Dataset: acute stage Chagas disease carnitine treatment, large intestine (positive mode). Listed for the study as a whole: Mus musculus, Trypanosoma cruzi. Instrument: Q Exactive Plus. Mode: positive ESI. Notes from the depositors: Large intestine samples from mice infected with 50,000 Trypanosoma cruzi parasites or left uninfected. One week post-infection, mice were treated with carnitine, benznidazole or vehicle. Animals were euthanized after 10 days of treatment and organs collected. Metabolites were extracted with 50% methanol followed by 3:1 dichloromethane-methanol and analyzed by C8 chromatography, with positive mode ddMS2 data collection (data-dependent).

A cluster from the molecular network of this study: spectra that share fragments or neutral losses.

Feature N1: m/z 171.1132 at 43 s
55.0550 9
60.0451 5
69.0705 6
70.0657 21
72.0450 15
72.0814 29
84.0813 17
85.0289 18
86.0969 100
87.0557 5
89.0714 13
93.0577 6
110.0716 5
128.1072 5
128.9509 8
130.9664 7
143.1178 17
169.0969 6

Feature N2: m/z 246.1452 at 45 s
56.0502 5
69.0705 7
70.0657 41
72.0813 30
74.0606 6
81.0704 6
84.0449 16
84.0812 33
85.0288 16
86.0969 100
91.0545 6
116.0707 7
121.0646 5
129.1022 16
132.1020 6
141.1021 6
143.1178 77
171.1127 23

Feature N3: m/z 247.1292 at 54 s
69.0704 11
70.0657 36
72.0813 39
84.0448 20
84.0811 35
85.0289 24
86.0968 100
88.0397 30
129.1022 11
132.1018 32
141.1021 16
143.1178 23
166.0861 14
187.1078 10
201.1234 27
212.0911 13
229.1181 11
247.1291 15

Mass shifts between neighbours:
N3 - N2: 0.9841 (+O -HN)
N2 - N1: 75.0320 (+C2H5NO2)

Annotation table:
N3: Level 3: C10H18N2O5 | [M+H]+ | aspartylleucine or isomer | CC(C)CC(NC(=O)C(N)CC(=O)O)C(=O)O. Belongs to Carboxylic acids and derivatives.
N2: Ion C10H20N3O4+, likely [M+H]+ of C10H19N3O4; structure open. Likely class: Carboxylic acids and derivatives.
N1: The ion is C8H15N2O2+.
